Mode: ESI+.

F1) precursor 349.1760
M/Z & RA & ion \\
86.0949 & 106 & C5H12N+ \\
103.0517 & 42 &  \\
112.1100 & 54 &  \\
116.0705 & 35 &  \\
120.0796 & 1000 & C8H10N+ \\
121.0819 & 64 &  \\
150.0666 & 58 &  \\
154.1206 & 93 & C9H16NO+ \\
156.1001 & 356 & C8H14NO2+ \\
157.1044 & 64 &  \\
166.0856 & 739 & C9H12NO2+ \\
181.0578 & 33 &  \\
183.1172 & 41 &  \\
188.1444 & 42 &  \\
197.1272 & 42 & C10H17N2O2+ \\
203.1198 & 35 &  \\
221.1419 & 37 &  \\
223.0812 & 47 &  \\
227.0809 & 33 &  \\
229.0894 & 34 &  \\
234.1493 & 125 &  \\
264.1346 & 33 &  \\
303.0813 & 54 &  \\
305.1489 & 32 &  \\
307.1600 & 50 &  \\
314.1865 & 35 &  \\
347.1992 & 65 &  \\
349.1731 & 238 & precursor \\
ID: Likely formula C18H24N2O5 ([M+H]+, ion C18H25N2O5+). Likely class: Carboxylic acids and derivatives. RT 187 s.

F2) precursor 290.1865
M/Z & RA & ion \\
86.0937 & 25 &  \\
91.0529 & 25 & C7H7+ \\
116.0711 & 52 &  \\
117.0742 & 30 &  \\
136.0632 & 25 &  \\
148.0874 & 73 & C10H12O+• \\
149.1090 & 26 &  \\
159.0870 & 20 &  \\
161.1071 & 22 & C10H13N2+ \\
164.0819 & 50 & C10H12O2+• \\
165.0929 & 23 &  \\
174.0991 & 20 &  \\
176.0824 & 70 & C11H12O2+• \\
176.1055 & 31 & C11H14NO+ \\
178.1319 & 25 & C10H16N3+ \\
186.1030 & 26 &  \\
200.1225 & 24 &  \\
204.0759 & 120 & C10H10N3O2+ loss of C6H14 \\
205.0867 & 75 &  \\
218.1477 & 20 &  \\
221.1108 & 21 &  \\
242.1662 & 34 &  \\
247.1326 & 95 &  \\
248.1383 & 422 & C13H18N3O2+ loss of C3H6 \\
249.1437 & 86 &  \\
262.1955 & 50 &  \\
288.1691 & 69 &  \\
290.1857 & 1000 & precursor \\
ID: Composition C16H24N3O2+; not identified further. RT 194 s.

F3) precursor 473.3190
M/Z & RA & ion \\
80.9483 & 54 &  \\
115.0330 & 34 &  \\
119.0842 & 39 &  \\
147.1157 & 61 & C11H15+ \\
155.0204 & 61 &  \\
156.8924 & 33 &  \\
162.9056 & 69 &  \\
173.0379 & 238 &  \\
178.0814 & 37 &  \\
210.8905 & 39 &  \\
219.1100 & 66 &  \\
231.0510 & 33 &  \\
240.0448 & 42 &  \\
249.0680 & 750 &  \\
250.0664 & 48 &  \\
250.0861 & 39 &  \\
251.0422 & 43 &  \\
305.0380 & 37 &  \\
305.1272 & 626 & C17H22O3P+ \\
306.1351 & 105 & C17H23O3P+• \\
333.0001 & 39 &  \\
361.1916 & 745 & C21H30O3P+ \\
362.1968 & 394 & C21H31O3P+• \\
417.2540 & 1000 & C25H38O3P+ loss of C4H8 \\
418.2622 & 289 & C25H39O3P+• \\
419.2654 & 58 &  \\
471.3625 & 31 &  \\
473.3159 & 523 & precursor \\
ID: Likely formula C29H45O3P ([M+H]+, ion C29H46O3P+). Likely class: Benzene and substituted derivatives. RT 456 s.
Possible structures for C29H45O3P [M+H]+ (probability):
0.25 CC(C)(C)c1ccc(OP(C)(=O)Oc2ccc(C(C)(C)C)cc2C(C)(C)C)c(C(C)(C)C)c1
0.14 bis(2,4-ditert-butylphenyl) methyl phosphite, COP(Oc1ccc(C(C)(C)C)cc1C(C)(C)C)Oc1ccc(C(C)(C)C)cc1C(C)(C)C
0.11 Cc1cc(C(C)(C)C)c(OP(O)Oc2ccc(C(C)(C)C)cc2C(C)(C)C)c(C(C)(C)C)c1
0.50 not listed

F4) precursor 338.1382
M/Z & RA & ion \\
103.0514 & 79 &  \\
120.0815 & 83 &  \\
130.0625 & 128 &  \\
132.0419 & 68 &  \\
133.0461 & 64 &  \\
144.0431 & 258 & C9H6NO+ \\
146.0594 & 84 & C9H8NO+ \\
171.0663 & 79 &  \\
181.0769 & 80 &  \\
192.0779 & 62 &  \\
222.1306 & 107 &  \\
244.1293 & 71 &  \\
246.1241 & 76 &  \\
259.0823 & 74 &  \\
260.1072 & 191 &  \\
268.1295 & 113 & C17H18NO2+ loss of C3H2O2 \\
274.1222 & 635 & C19H16NO+ loss of CH2O2 + H2O \\
275.1249 & 128 &  \\
276.1285 & 70 &  \\
277.1219 & 78 & C19H17O2+ loss of CH3NO2 \\
292.1271 & 83 &  \\
303.1265 & 63 &  \\
305.1019 & 137 & C19H15NO3+• \\
320.1261 & 1000 & C20H18NO3+ loss of H2O \\
321.1293 & 249 &  \\
325.6556 & 73 &  \\
336.1780 & 131 &  \\
338.1384 & 200 & precursor \\
ID: Composition C20H20NO4+; not identified further. RT 198 s.

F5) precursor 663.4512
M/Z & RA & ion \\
147.1161 & 138 &  \\
148.1208 & 22 &  \\
175.0051 & 26 &  \\
233.0324 & 51 &  \\
251.0450 & 199 &  \\
252.0519 & 58 &  \\
307.0981 & 45 &  \\
308.1153 & 30 &  \\
327.0764 & 472 &  \\
328.0805 & 177 &  \\
383.1411 & 705 &  \\
384.1442 & 192 &  \\
385.1538 & 28 &  \\
439.2030 & 1000 & C26H32O4P+ \\
439.2554 & 38 &  \\
440.2069 & 250 &  \\
441.2054 & 27 &  \\
495.2663 & 926 &  \\
496.2671 & 226 &  \\
497.2699 & 66 &  \\
551.3296 & 302 &  \\
552.3349 & 120 &  \\
553.3361 & 31 &  \\
607.3928 & 671 &  \\
608.3945 & 476 & C38H57O4P+• \\
609.3976 & 40 &  \\
661.4470 & 25 &  \\
663.4529 & 783 &  \\
ID: C42H63O4P, seen as [M+H]+. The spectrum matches Tris(2,4-di-tert-butylphenyl)phosphate, CC(C)(C)c1ccc(OP(=O)(Oc2ccc(C(C)(C)C)cc2C(C)(C)C)Oc2ccc(C(C)(C)C)cc2C(C)(C)C)c(C(C)(C)C)c1 (MSI level 2). Compound class: Organic acids and derivatives / Organic phosphoric acids and derivatives. RT 572 s.

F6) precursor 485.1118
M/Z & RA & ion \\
158.0080 & 35 & C3H6F2NO2S+ \\
177.0556 & 31 &  \\
187.9751 & 18 &  \\
194.0974 & 27 &  \\
195.1169 & 19 &  \\
199.1839 & 37 &  \\
203.0501 & 18 &  \\
207.0239 & 20 &  \\
214.1383 & 22 &  \\
223.0671 & 22 &  \\
225.0614 & 35 &  \\
226.9263 & 34 &  \\
233.1217 & 24 &  \\
267.0205 & 41 &  \\
285.0774 & 18 &  \\
300.0616 & 26 &  \\
322.0443 & 18 &  \\
334.0420 & 20 &  \\
362.7129 & 20 &  \\
371.0847 & 27 &  \\
423.9603 & 26 &  \\
436.0069 & 24 &  \\
440.6913 & 19 &  \\
442.2235 & 26 &  \\
470.0079 & 22 &  \\
471.1940 & 22 &  \\
476.6576 & 27 &  \\
485.1087 & 1000 & precursor \\
ID: Composition C23H21F3N2NaO3S+; not identified further. This ion alone may not settle the call. RT 356 s.

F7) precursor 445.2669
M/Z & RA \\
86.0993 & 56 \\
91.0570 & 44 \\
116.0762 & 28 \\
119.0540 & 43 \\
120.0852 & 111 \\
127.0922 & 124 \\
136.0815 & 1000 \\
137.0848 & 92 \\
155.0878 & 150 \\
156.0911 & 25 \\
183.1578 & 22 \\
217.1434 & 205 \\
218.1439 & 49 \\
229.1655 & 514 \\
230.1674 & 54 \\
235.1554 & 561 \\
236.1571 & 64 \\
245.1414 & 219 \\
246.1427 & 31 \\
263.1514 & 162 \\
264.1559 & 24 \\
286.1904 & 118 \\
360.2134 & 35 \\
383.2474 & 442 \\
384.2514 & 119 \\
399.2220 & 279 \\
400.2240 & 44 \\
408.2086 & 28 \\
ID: No confident match or formula. RT 167 s.

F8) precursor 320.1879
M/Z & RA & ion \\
75.0263 & 42 & C3H7S+ \\
98.0955 & 47 & C6H12N+ \\
102.0549 & 83 & C4H8NO2+ \\
112.0719 & 27 &  \\
116.0711 & 130 &  \\
119.0589 & 31 &  \\
120.0463 & 53 & C4H10NOS+ \\
125.0710 & 25 &  \\
149.0263 & 157 & C5H9O3S+ \\
155.1387 & 47 &  \\
166.0526 & 866 & C5H12NO3S+ \\
167.0550 & 60 &  \\
168.0580 & 39 &  \\
174.0615 & 24 &  \\
180.1721 & 92 &  \\
192.0767 & 50 &  \\
210.1836 & 111 & C13H24NO+ \\
211.1843 & 47 &  \\
245.1651 & 27 &  \\
256.1905 & 1000 & C14H26NO3+ loss of CH4OS \\
257.1919 & 159 &  \\
258.1989 & 38 &  \\
287.1477 & 179 &  \\
288.1525 & 27 &  \\
291.1754 & 74 &  \\
302.1708 & 40 &  \\
315.1448 & 104 &  \\
320.1918 & 97 &  \\
ID: Likely formula C15H29NO4S ([M+H]+, ion C15H30NO4S+). Likely class: Carboxylic acids and derivatives. RT 196 s.
Possible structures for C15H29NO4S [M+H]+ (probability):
0.16 2-(decanoylamino)-4-methylsulfinylbutanoic acid, CCCCCCCCCC(=O)NC(CCS(C)=O)C(=O)O (in silico)
0.84 not listed

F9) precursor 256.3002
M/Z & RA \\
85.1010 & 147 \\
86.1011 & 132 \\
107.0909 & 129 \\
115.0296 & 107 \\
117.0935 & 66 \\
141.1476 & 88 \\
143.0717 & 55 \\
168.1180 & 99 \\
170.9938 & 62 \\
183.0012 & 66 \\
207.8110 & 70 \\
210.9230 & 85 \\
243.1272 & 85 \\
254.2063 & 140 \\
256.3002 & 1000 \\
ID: Not annotated. RT 288 s.

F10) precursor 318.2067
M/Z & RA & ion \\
81.0700 & 28 &  \\
83.0858 & 56 & C6H11+ \\
91.0592 & 33 &  \\
93.0684 & 27 &  \\
103.0444 & 26 &  \\
107.0862 & 51 &  \\
112.9907 & 25 &  \\
120.0802 & 851 & C8H10N+ \\
121.0815 & 69 &  \\
135.1175 & 127 &  \\
149.0604 & 25 &  \\
153.1294 & 26 &  \\
166.0859 & 1000 & C9H12NO2+ \\
167.0876 & 119 &  \\
189.0724 & 26 &  \\
197.1300 & 39 &  \\
199.0647 & 24 &  \\
211.1454 & 30 &  \\
218.9764 & 39 &  \\
220.9022 & 27 &  \\
230.1497 & 32 &  \\
274.0389 & 30 &  \\
285.1149 & 35 &  \\
287.1590 & 27 &  \\
294.3059 & 25 &  \\
297.1476 & 28 &  \\
312.1282 & 23 &  \\
318.2111 & 44 &  \\
ID: Composition C19H28NO3+; not identified further. Likely class: Carboxylic acids and derivatives. RT 247 s.

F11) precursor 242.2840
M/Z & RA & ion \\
74.9312 & 6 &  \\
84.0272 & 9 &  \\
85.1007 & 115 & C6H13+ \\
97.0630 & 7 &  \\
99.1145 & 27 &  \\
109.0583 & 7 &  \\
113.1304 & 9 &  \\
120.0777 & 8 &  \\
126.0861 & 11 &  \\
126.1228 & 6 &  \\
141.1620 & 10 & C10H21+ \\
142.1666 & 17 &  \\
152.0621 & 7 &  \\
152.1509 & 12 &  \\
155.1110 & 8 &  \\
155.1390 & 9 &  \\
156.0617 & 6 &  \\
156.0915 & 13 &  \\
159.9706 & 7 &  \\
160.9982 & 6 &  \\
191.0091 & 9 &  \\
194.1125 & 12 &  \\
197.1305 & 20 &  \\
204.1358 & 8 &  \\
209.1168 & 9 &  \\
225.1612 & 11 &  \\
240.0522 & 6 &  \\
242.2840 & 1000 & precursor \\
ID: Composition C16H36N+; not identified further. Likely class: Organonitrogen compounds. RT 269 s.

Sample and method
Sample origin: Escherichia coli
Acquired on: maXis 4G
Material: culture supernatant
Medium: tryptic soy broth
Extract: solid-phase extraction, methanol eluate
Title: AMG Bloom Attack
Keywords: bacteria, cultures, bloom
